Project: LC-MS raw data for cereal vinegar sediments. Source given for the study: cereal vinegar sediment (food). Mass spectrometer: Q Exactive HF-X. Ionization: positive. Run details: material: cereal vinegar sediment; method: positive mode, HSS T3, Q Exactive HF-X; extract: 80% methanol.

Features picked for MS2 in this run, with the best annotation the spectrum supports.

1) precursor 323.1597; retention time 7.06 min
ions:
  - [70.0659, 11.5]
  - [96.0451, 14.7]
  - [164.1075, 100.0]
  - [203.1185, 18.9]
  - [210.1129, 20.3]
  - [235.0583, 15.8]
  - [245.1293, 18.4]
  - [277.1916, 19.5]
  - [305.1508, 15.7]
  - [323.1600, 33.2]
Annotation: C16H23N2O5+; most likely C16H22N2O5 as [M+H]+. No structure assigned. Estimated probability 0.86.
Fragment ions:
  m/z 323.1600 C16H23N2O5+ precursor
  m/z 305.1508 C16H21N2O4+ (H2O lost)
  m/z 245.1293 C14H17N2O2+ (C2H6O3 lost)
  m/z 210.1129 C11H16NO3+
  m/z 203.1185 C12H15N2O+
  m/z 164.1075 C10H14NO+
  m/z 96.0451 C5H6NO+
  m/z 70.0659 C4H8N+

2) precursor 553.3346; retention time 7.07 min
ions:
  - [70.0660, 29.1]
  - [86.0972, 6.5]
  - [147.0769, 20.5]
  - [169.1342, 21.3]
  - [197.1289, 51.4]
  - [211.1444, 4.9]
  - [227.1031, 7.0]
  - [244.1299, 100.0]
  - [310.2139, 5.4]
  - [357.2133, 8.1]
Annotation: C26H45N6O7+; most likely C26H44N6O7 as [M+H]+. No structure assigned. Likely class: Polypeptides. Estimated probability 0.98.
Fragment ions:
  m/z 310.2139 C16H28N3O3+
  m/z 244.1299 C10H18N3O4+
  m/z 227.1031 C10H15N2O4+
  m/z 211.1444 C11H19N2O2+
  m/z 197.1289 C10H17N2O2+
  m/z 169.1342 C9H17N2O+
  m/z 147.0769 C5H11N2O3+
  m/z 86.0972 C5H12N+
  m/z 70.0660 C4H8N+

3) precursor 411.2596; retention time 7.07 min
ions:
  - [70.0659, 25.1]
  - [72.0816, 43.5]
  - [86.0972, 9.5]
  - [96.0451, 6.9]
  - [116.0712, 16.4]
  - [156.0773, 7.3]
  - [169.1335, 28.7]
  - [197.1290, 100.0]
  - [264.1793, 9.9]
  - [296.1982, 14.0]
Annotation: C20H35N4O5+; most likely C20H34N4O5 as [M+H]+. No structure assigned. Likely class: Polypeptides. Estimated probability 0.95.
Ranked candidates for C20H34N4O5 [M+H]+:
  CC(C)C(N)C(=O)N1CCCC1C(=O)NC(C(=O)N1CCCC1C(=O)O)C(C)C (in silico), p=21%
  Pro-Val-Val-Pro, CC(C)C(NC(=O)C1CCCN1)C(=O)NC(C(=O)N1CCCC1C(=O)O)C(C)C, p=4%
  none of these, p=75%
Fragment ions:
  m/z 296.1982 C15H26N3O3+
  m/z 197.1290 C10H17N2O2+
  m/z 169.1335 C9H17N2O+
  m/z 156.0773 C6H10N3O2+
  m/z 116.0712 C5H10NO2+
  m/z 96.0451 C5H6NO+
  m/z 86.0972 C5H12N+
  m/z 72.0816 C4H10N+
  m/z 70.0659 C4H8N+

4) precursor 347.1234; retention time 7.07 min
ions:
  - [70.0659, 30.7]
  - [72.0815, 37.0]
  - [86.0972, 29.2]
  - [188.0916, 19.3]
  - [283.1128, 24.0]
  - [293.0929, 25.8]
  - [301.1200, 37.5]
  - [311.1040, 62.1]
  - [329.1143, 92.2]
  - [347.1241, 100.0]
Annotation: Tentative composition C17H19N2O6+. Estimated probability 0.81.
Fragment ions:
  m/z 347.1241 C17H19N2O6+ precursor
  m/z 329.1143 C17H17N2O5+ (H2O lost)
  m/z 311.1040 C17H15N2O4+ (2 H2O lost)
  m/z 301.1200 C16H17N2O4+ (CH2O2 lost)
  m/z 293.0929 C17H13N2O3+ (3 H2O lost)
  m/z 188.0916 C8H14NO4+
  m/z 86.0972 C5H12N+
  m/z 72.0815 C4H10N+
  m/z 70.0659 C4H8N+

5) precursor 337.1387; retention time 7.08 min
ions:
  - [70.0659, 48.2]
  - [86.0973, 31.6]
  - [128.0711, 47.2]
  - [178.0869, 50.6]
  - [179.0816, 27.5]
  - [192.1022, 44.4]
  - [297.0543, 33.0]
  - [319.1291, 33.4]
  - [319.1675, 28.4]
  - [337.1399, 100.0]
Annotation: Tentative composition C16H21N2O6+. Estimated probability 0.81.
Fragment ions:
  m/z 337.1399 C16H21N2O6+ precursor
  m/z 319.1291 C16H19N2O5+ (H2O lost)
  m/z 192.1022 C11H14NO2+
  m/z 179.0816 C9H11N2O2+
  m/z 178.0869 C10H12NO2+
  m/z 128.0711 C6H10NO2+
  m/z 86.0973 C5H12N+
  m/z 70.0659 C4H8N+

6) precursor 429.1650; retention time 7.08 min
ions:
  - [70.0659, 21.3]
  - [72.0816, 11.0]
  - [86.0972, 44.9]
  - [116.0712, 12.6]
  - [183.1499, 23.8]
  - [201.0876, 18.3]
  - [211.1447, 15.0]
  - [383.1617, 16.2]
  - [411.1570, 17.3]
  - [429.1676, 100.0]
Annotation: C22H25N2O7+ fits the precursor and fragments; [M+H]+ of C22H24N2O7. Structure not assigned.
Fragment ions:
  m/z 429.1676 C22H25N2O7+ precursor
  m/z 411.1570 C22H23N2O6+ (H2O lost)
  m/z 383.1617 C21H23N2O5+ (CH2O2 lost)
  m/z 211.1447 C11H19N2O2+
  m/z 201.0876 C8H13N2O4+
  m/z 183.1499 C10H19N2O+
  m/z 116.0712 C5H10NO2+
  m/z 86.0972 C5H12N+
  m/z 72.0816 C4H10N+
  m/z 70.0659 C4H8N+

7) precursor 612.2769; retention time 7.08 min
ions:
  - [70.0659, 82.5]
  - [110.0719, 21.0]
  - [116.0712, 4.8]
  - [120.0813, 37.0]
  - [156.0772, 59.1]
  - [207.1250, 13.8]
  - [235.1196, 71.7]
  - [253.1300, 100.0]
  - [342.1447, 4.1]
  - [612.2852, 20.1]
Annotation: C29H38N7O8+; most likely C29H37N7O8 as [M+H]+. No structure assigned. Estimated probability 0.99.
Fragment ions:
  m/z 612.2852 C29H38N7O8+ precursor
  m/z 207.1250 C10H15N4O+
  m/z 156.0772 C6H10N3O2+
  m/z 120.0813 C8H10N+
  m/z 116.0712 C5H10NO2+
  m/z 110.0719 C5H8N3+
  m/z 70.0659 C4H8N+

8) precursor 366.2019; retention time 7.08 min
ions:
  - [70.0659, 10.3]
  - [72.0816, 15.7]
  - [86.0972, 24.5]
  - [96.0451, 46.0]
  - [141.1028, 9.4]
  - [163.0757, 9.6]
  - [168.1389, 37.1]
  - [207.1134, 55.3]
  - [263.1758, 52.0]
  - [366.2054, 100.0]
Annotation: The ion is C18H28N3O5+. Another ion of the same compound would help confirm this. Estimated probability 0.94.
Fragment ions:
  m/z 366.2054 C18H28N3O5+ precursor
  m/z 263.1758 C15H23N2O2+
  m/z 207.1134 C11H15N2O2+
  m/z 168.1389 C10H18NO+
  m/z 163.0757 C10H11O2+
  m/z 141.1028 C7H13N2O+
  m/z 96.0451 C5H6NO+
  m/z 86.0972 C5H12N+
  m/z 72.0816 C4H10N+
  m/z 70.0659 C4H8N+
